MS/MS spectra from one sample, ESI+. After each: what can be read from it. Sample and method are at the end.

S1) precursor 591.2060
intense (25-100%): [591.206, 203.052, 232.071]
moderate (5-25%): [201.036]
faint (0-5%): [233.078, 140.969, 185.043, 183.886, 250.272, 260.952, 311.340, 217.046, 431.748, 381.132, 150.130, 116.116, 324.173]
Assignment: Ion C27H36NaO13+, likely [M+Na]+ of C27H36O13; structure open. It comes off at 143 s.
Assigned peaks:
  m/z 591.206 precursor
  m/z 381.132 C20H22NaO6+
  m/z 233.078 C11H14NaO4+
  m/z 232.071 C11H13NaO4+•
  m/z 203.052 C6H12NaO6+
  m/z 201.036 C6H10NaO6+
Candidates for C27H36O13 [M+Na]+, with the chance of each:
  Guaiacylglycerol beta-sinapyl ether 7-O-glucoside, COc1cc(C(OC2OC(CO)C(O)C(O)C2O)C(CO)Oc2c(OC)cc(C=CCO)cc2OC)ccc1O, p=0.46
  COc1cc(C=CCO)ccc1OC(CO)C(OC1OC(CO)C(O)C(O)C1O)c1cc(OC)c(O)c(OC)c1, p=0.13
  Citrusin B, COc1cc(C(O)C(CO)Oc2c(OC)cc(C=CCO)cc2OC)ccc1OC1OC(CO)C(O)C(O)C1O, p=0.06
  other, p=0.35

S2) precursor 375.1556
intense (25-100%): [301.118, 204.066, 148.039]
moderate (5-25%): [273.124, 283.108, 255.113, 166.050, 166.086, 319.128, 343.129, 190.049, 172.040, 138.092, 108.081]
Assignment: Ion C19H23N2O6+, likely [M+H]+ of C19H22N2O6; structure open. It comes off at 158 s.
Assigned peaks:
  m/z 343.129 C18H19N2O5+ (CH4O lost)
  m/z 319.128 C16H19N2O5+ (C3H4O lost)
  m/z 301.118 C16H17N2O4+ (C3H6O2 lost)
  m/z 283.108 C16H15N2O3+ (C3H8O3 lost)
  m/z 273.124 C15H17N2O3+ (C4H6O3 lost)
  m/z 255.113 C15H15N2O2+ (C4H8O4 lost)
  m/z 204.066 C11H10NO3+ (C8H13NO3 lost)
  m/z 190.049 C10H8NO3+ (C9H15NO3 lost)
  m/z 172.040 C10H6NO2+
  m/z 166.086 C9H12NO2+
  m/z 166.050 C8H8NO3+
  m/z 148.039 C8H6NO2+
  m/z 138.092 C8H12NO+
  m/z 108.081 C7H10N+

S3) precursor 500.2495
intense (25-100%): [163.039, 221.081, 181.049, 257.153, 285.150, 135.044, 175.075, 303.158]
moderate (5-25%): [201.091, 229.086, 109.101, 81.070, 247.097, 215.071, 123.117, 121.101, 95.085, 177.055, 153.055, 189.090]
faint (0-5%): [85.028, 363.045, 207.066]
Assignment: Ion C24H38NO10+, likely [M+NH4]+ of C24H34O10; structure open. It comes off at 172 s.
Assigned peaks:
  m/z 257.153 C17H21O2+
  m/z 247.097 C14H15O4+
  m/z 229.086 C14H13O3+
  m/z 221.081 C12H13O4+
  m/z 215.071 C13H11O3+
  m/z 207.066 C11H11O4+
  m/z 201.091 C13H13O2+
  m/z 189.090 C12H13O2+
  m/z 181.049 C9H9O4+
  m/z 177.055 C10H9O3+
  m/z 175.075 C11H11O2+
  m/z 163.039 C9H7O3+
  m/z 153.055 C8H9O3+
  m/z 135.044 C8H7O2+
  m/z 123.117 C9H15+
  m/z 109.101 C8H13+
  m/z 95.085 C7H11+
  m/z 85.028 C4H5O2+
  m/z 81.070 C6H9+

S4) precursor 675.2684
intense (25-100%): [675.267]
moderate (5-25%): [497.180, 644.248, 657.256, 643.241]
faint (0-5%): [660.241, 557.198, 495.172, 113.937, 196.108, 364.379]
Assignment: Formula only (level 4): C33H40F2N4O7S, [M+H]+. It comes off at 279 s.
Assigned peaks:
  m/z 675.267 precursor
  m/z 660.241 C32H38F2N4O7S+•
  m/z 657.256 C33H39F2N4O6S+ (H2O lost)
  m/z 644.248 C32H38F2N4O6S+•
  m/z 643.241 C32H37F2N4O6S+ (CH4O lost)
  m/z 196.108 C9H14N3O2+

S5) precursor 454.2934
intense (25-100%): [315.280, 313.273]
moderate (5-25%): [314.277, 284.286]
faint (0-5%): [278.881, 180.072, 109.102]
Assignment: lysophosphatidylethanolamine; LPE 16:0; C21H44NO7P; [M+H]+. It comes off at 306 s.
Assigned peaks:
  m/z 109.102 C8H13+

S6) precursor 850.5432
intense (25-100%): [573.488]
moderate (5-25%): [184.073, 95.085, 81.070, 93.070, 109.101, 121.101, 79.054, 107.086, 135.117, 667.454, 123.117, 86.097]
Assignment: The ion is C43H81NO13P+. It comes off at 320 s.
Assigned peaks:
  m/z 667.454 C34H68O10P+ (C9H13NO3 lost)
  m/z 573.488 C37H65O4+
  m/z 184.073 C5H15NO4P+
  m/z 135.117 C10H15+
  m/z 123.117 C9H15+
  m/z 109.101 C8H13+
  m/z 107.086 C8H11+
  m/z 95.085 C7H11+
  m/z 93.070 C7H9+
  m/z 81.070 C6H9+
  m/z 79.054 C6H7+

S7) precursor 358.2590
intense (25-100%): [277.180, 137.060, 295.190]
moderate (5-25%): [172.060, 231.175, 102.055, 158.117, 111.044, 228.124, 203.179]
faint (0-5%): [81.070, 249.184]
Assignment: Tentative composition C19H36NO5+. It comes off at 321 s.
Assigned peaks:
  m/z 295.190 C17H27O4+ (C2H9NO lost)
  m/z 277.180 C17H25O3+ (C2H11NO2 lost)
  m/z 249.184 C16H25O2+ (C3H11NO3 lost)
  m/z 231.175 C16H23O+ (C3H13NO4 lost)
  m/z 228.124 C11H18NO4+ (C8H18O lost)
  m/z 172.060 C7H10NO4+ (C12H26O lost)
  m/z 158.117 C8H16NO2+
  m/z 137.060 C8H9O2+
  m/z 111.044 C6H7O2+
  m/z 81.070 C6H9+

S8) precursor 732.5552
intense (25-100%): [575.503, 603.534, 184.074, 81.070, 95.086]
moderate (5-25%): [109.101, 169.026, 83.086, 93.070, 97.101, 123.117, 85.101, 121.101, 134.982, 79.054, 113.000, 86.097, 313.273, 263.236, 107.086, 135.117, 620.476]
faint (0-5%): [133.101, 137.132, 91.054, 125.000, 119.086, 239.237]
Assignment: The ion is C40H79NO8P+. It comes off at 336 s.
Assigned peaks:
  m/z 603.534 C39H71O4+ (CH8NO4P lost)
  m/z 575.503 C37H67O4+ (C3H12NO4P lost)
  m/z 313.273 C19H37O3+
  m/z 239.237 C16H31O+
  m/z 184.074 C5H15NO4P+
  m/z 169.026 C4H10O5P+
  m/z 137.132 C10H17+
  m/z 135.117 C10H15+
  m/z 133.101 C10H13+
  m/z 125.000 C2H6O4P+
  m/z 123.117 C9H15+
  m/z 119.086 C9H11+
  m/z 113.000 CH6O4P+
  m/z 109.101 C8H13+
  m/z 107.086 C8H11+
  m/z 97.101 C7H13+
  m/z 95.086 C7H11+
  m/z 93.070 C7H9+
  m/z 91.054 C7H7+
  m/z 85.101 C6H13+
  m/z 83.086 C6H11+
  m/z 81.070 C6H9+
  m/z 79.054 C6H7+

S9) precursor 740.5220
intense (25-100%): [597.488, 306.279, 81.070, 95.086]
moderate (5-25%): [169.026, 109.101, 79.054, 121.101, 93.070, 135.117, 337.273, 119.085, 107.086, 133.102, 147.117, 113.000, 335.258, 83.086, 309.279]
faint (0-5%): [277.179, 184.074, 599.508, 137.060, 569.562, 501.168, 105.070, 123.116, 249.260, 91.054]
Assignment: The ion is C39H76NNaO8P+. Another ion of the same compound would help confirm this. It comes off at 345 s.
Assigned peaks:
  m/z 569.562 C38H74NaO+ (CH2NO7P lost)
  m/z 337.273 C21H37O3+
  m/z 335.258 C21H35O3+
  m/z 309.279 C20H37O2+
  m/z 306.279 C20H36NO+
  m/z 277.179 C17H25O3+
  m/z 147.117 C11H15+
  m/z 137.060 C8H9O2+
  m/z 135.117 C10H15+
  m/z 133.102 C10H13+
  m/z 123.116 C9H15+
  m/z 119.085 C9H11+
  m/z 109.101 C8H13+
  m/z 107.086 C8H11+
  m/z 105.070 C8H9+
  m/z 95.086 C7H11+
  m/z 93.070 C7H9+
  m/z 91.054 C7H7+
  m/z 83.086 C6H11+
  m/z 81.070 C6H9+
  m/z 79.054 C6H7+

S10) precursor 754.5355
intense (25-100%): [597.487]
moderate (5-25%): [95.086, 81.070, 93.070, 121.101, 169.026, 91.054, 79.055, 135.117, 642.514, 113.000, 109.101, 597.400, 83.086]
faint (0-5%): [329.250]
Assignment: The ion is C40H78NNaO8P+. Another ion of the same compound would help confirm this. It comes off at 347 s.
Assigned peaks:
  m/z 135.117 C10H15+
  m/z 109.101 C8H13+
  m/z 95.086 C7H11+
  m/z 93.070 C7H9+
  m/z 91.054 C7H7+
  m/z 83.086 C6H11+
  m/z 81.070 C6H9+
  m/z 79.055 C6H7+

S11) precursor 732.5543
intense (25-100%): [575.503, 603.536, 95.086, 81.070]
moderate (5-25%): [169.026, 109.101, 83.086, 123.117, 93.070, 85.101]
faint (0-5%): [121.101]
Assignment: The ion is C40H79NO8P+. Likely class: Glycerophospholipids. It comes off at 390 s.
Assigned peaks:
  m/z 603.536 C39H71O4+ (CH8NO4P lost)
  m/z 575.503 C37H67O4+ (C3H12NO4P lost)
  m/z 169.026 C4H10O5P+
  m/z 123.117 C9H15+
  m/z 109.101 C8H13+
  m/z 95.086 C7H11+
  m/z 93.070 C7H9+
  m/z 85.101 C6H13+
  m/z 83.086 C6H11+
  m/z 81.070 C6H9+

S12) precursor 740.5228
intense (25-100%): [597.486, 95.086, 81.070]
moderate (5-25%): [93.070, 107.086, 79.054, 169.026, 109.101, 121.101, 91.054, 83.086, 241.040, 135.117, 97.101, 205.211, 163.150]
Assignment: The ion is C39H76NNaO8P+. Another ion of the same compound would help confirm this. It comes off at 406 s.
Assigned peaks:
  m/z 135.117 C10H15+
  m/z 109.101 C8H13+
  m/z 107.086 C8H11+
  m/z 97.101 C7H13+
  m/z 95.086 C7H11+
  m/z 93.070 C7H9+
  m/z 91.054 C7H7+
  m/z 83.086 C6H11+
  m/z 81.070 C6H9+
  m/z 79.054 C6H7+

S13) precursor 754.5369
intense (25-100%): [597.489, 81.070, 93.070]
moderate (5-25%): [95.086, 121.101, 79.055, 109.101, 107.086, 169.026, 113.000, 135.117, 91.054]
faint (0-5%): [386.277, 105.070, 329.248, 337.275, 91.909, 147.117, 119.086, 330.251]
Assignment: The ion is C40H78NNaO8P+. Another ion of the same compound would help confirm this. It comes off at 407 s.
Assigned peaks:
  m/z 597.489 C39H65O4+ (CH13NNaO4P lost)
  m/z 337.275 C21H37O3+
  m/z 329.248 C22H33O2+
  m/z 147.117 C11H15+
  m/z 135.117 C10H15+
  m/z 119.086 C9H11+
  m/z 109.101 C8H13+
  m/z 107.086 C8H11+
  m/z 105.070 C8H9+
  m/z 95.086 C7H11+
  m/z 93.070 C7H9+
  m/z 91.054 C7H7+
  m/z 81.070 C6H9+
  m/z 79.055 C6H7+

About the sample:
Source: Cucumis melo
Instrument: Q Exactive
Sample metadata: treatment: Pseudomonas 1606 and 3610 together; material: stem 3
Title: bacterized plants
MassIVE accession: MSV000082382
